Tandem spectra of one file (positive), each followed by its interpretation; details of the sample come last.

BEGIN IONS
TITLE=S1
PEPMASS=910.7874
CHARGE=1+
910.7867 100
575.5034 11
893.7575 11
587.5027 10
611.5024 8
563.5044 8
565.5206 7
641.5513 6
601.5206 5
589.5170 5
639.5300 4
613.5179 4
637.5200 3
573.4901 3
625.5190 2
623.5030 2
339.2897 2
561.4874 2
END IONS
Level 3: TG 55:6 | C58H100O6 | [M+NH4]+. Eluted at 618 s.
Assigned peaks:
339.2897 C21H39O3+
561.4874 C36H65O4+
563.5044 C36H67O4+
565.5206 C36H69O4+
573.4901 C37H65O4+
575.5034 C37H67O4+
587.5027 C38H67O4+
589.5170 C38H69O4+
601.5206 C39H69O4+
611.5024 C40H67O4+
613.5179 C40H69O4+
623.5030 C41H67O4+
625.5190 C41H69O4+
637.5200 C42H69O4+
639.5300 C42H71O4+
641.5513 C42H73O4+
893.7575 C58H101O6+ (NH3 lost)
910.7867 C58H104NO6+ precursor

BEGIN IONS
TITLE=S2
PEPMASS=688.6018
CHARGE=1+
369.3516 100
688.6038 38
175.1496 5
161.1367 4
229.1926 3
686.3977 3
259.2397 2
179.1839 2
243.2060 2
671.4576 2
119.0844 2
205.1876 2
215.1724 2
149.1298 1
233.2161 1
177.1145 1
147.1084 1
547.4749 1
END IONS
Fragments are those of a cholesteryl ester. Mass fits CE 20:5, C47H74O2, as [M+NH4]+. The chain is known only by its carbons and double bonds. Eluted at 625 s.
Assigned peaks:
369.3516 C27H45+
688.6038 C47H78NO2+ precursor

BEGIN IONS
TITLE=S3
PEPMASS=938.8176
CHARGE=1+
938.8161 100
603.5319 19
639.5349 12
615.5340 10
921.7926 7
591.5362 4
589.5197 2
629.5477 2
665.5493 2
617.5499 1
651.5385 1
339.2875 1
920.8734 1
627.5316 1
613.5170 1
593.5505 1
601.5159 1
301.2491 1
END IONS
Lipid: TG 57:6 (C60H104O6, [M+NH4]+). Only the total of carbons and double bonds is known. Eluted at 632 s.
Assigned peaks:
339.2875 C21H39O3+
589.5197 C38H69O4+
591.5362 C38H71O4+
593.5505 C38H73O4+
601.5159 C39H69O4+
603.5319 C39H71O4+
613.5170 C40H69O4+
615.5340 C40H71O4+
617.5499 C40H73O4+
627.5316 C41H71O4+
629.5477 C41H73O4+
639.5349 C42H71O4+
651.5385 C43H71O4+
665.5493 C44H73O4+
921.7926 C60H105O6+ (NH3 lost)
938.8161 C60H108NO6+ precursor

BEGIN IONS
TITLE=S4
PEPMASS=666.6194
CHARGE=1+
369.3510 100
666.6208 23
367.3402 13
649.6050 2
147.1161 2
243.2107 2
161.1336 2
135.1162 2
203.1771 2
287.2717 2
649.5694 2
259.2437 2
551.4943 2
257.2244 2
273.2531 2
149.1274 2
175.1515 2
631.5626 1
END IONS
CE 18:2, C45H76O2, [M+NH4]+; cholesteryl ester by its class-specific fragments. Eluted at 645 s.
Assigned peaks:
369.3510 C27H45+
666.6208 C45H80NO2+ precursor

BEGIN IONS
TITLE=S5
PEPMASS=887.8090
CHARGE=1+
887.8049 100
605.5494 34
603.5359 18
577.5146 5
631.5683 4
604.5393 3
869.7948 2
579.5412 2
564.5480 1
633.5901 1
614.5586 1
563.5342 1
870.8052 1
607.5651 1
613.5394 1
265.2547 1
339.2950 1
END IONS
Likely formula C57H106O6 ([M+H]+, ion C57H107O6+). Likely class: Glycerolipids. Eluted at 651 s.
Assigned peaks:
577.5146 C37H69O4+
603.5359 C39H71O4+
605.5494 C39H73O4+
631.5683 C41H75O4+
869.7948 C57H105O5+ (H2O lost)
887.8049 C57H107O6+ precursor

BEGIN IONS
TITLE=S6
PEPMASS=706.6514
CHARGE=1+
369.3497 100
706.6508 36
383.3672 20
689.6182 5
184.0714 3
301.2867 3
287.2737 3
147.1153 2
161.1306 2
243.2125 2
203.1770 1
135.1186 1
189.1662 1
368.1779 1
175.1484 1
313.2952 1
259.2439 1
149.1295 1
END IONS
CE 21:3, C48H80O2, [M+NH4]+; cholesteryl ester by its class-specific fragments. The chain is known only by its carbons and double bonds. Eluted at 654 s.
Assigned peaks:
369.3497 C27H45+
383.3672 C28H47+
689.6182 C48H81O2+ (NH3 lost)
706.6508 C48H84NO2+ precursor

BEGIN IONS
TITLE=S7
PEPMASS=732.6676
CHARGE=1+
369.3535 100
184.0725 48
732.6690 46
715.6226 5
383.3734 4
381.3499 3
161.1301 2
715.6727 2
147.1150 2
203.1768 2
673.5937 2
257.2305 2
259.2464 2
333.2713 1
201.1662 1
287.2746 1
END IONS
CE 23:4, C50H82O2, [M+NH4]+; cholesteryl ester by its class-specific fragments. Eluted at 659 s.
Assigned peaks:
369.3535 C27H45+
732.6690 C50H86NO2+ precursor

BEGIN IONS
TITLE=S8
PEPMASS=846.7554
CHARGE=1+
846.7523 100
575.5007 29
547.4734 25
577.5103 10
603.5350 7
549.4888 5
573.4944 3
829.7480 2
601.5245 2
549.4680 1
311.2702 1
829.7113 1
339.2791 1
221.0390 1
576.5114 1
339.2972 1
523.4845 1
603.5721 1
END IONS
The ion is C53H100NO6+. Likely class: Glycerolipids. Eluted at 659 s.
Assigned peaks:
547.4734 C35H63O4+
549.4888 C35H65O4+
575.5007 C37H67O4+
603.5350 C39H71O4+
846.7523 C53H100NO6+ precursor

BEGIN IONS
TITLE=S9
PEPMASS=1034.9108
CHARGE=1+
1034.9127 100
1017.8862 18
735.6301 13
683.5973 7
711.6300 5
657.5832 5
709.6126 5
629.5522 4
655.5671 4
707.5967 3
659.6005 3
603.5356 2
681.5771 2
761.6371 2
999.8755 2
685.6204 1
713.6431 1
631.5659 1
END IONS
Likely formula C67H116O6 ([M+NH4]+, ion C67H120NO6+). Likely class: Glycerolipids. Eluted at 662 s.
Assigned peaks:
603.5356 C39H71O4+
629.5522 C41H73O4+
631.5659 C41H75O4+
655.5671 C43H75O4+
657.5832 C43H77O4+
659.6005 C43H79O4+
681.5771 C45H77O4+
683.5973 C45H79O4+
707.5967 C47H79O4+
709.6126 C47H81O4+
711.6300 C47H83O4+
713.6431 C47H85O4+
735.6301 C49H83O4+
999.8755 C67H115O5+ (H2O + NH3 lost)
1017.8862 C67H117O6+ (NH3 lost)
1034.9127 C67H120NO6+ precursor

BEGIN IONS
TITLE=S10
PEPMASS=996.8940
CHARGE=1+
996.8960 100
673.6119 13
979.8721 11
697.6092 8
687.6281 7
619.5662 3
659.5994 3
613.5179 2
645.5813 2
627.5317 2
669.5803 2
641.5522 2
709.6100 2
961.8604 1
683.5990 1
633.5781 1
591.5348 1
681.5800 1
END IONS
Lipid: TG 61:5 (C64H114O6, [M+NH4]+). Sum composition; the individual chains are not resolved. Eluted at 665 s.
Assigned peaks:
591.5348 C38H71O4+
613.5179 C40H69O4+
619.5662 C40H75O4+
627.5317 C41H71O4+
633.5781 C41H77O4+
641.5522 C42H73O4+
645.5813 C42H77O4+
659.5994 C43H79O4+
669.5803 C44H77O4+
673.6119 C44H81O4+
681.5800 C45H77O4+
683.5990 C45H79O4+
687.6281 C45H83O4+
697.6092 C46H81O4+
709.6100 C47H81O4+
961.8604 C64H113O5+ (H2O + NH3 lost)
979.8721 C64H115O6+ (NH3 lost)
996.8960 C64H118NO6+ precursor

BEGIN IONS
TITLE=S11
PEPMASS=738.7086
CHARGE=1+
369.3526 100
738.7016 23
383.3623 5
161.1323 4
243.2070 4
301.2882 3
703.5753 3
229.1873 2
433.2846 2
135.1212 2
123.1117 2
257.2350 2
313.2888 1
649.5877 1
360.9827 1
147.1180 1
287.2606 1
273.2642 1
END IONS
cholesteryl ester; CE 23:1; C50H88O2; [M+NH4]+. Eluted at 709 s.
Assigned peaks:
161.1323 C12H17+
369.3526 C27H45+

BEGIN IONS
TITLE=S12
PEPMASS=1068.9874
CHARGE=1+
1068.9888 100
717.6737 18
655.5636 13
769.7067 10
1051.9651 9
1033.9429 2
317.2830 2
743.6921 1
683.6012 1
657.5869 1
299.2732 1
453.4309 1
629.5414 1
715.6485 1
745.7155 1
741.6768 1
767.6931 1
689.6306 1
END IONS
Likely formula C69H126O6 ([M+NH4]+, ion C69H130NO6+). Likely class: Glycerolipids. Eluted at 719 s.
Assigned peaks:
299.2732 C22H35+
317.2830 C22H37O+
453.4309 C29H57O3+
655.5636 C43H75O4+
683.6012 C45H79O4+
717.6737 C47H89O4+
743.6921 C49H91O4+
769.7067 C51H93O4+
1051.9651 C69H127O6+ (NH3 lost)
1068.9888 C69H130NO6+ precursor

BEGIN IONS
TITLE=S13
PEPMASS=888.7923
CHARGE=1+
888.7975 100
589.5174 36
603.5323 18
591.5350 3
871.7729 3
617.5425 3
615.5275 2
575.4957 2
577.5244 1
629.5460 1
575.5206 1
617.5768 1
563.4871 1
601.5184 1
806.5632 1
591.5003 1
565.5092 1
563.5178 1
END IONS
Best ion formula, uncertain: C56H106NO6+. Eluted at 726 s.
Assigned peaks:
589.5174 C38H69O4+
591.5350 C38H71O4+
603.5323 C39H71O4+
871.7729 C56H103O6+ (NH3 lost)
888.7975 C56H106NO6+ precursor

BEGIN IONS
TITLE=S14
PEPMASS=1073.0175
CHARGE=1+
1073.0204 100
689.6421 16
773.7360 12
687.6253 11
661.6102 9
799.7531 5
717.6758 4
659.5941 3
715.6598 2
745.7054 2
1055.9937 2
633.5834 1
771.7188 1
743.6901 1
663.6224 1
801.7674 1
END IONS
Best ion formula, uncertain: C69H134NO6+. Eluted at 746 s.
Assigned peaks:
633.5834 C41H77O4+
659.5941 C43H79O4+
661.6102 C43H81O4+
687.6253 C45H83O4+
689.6421 C45H85O4+
715.6598 C47H87O4+
717.6758 C47H89O4+
743.6901 C49H91O4+
745.7054 C49H93O4+
771.7188 C51H95O4+
773.7360 C51H97O4+
799.7531 C53H99O4+
1055.9937 C69H131O6+ (NH3 lost)
1073.0204 C69H134NO6+ precursor

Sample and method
Method: positive mode QTOF lipidomics
Run type: pooled QC
Project: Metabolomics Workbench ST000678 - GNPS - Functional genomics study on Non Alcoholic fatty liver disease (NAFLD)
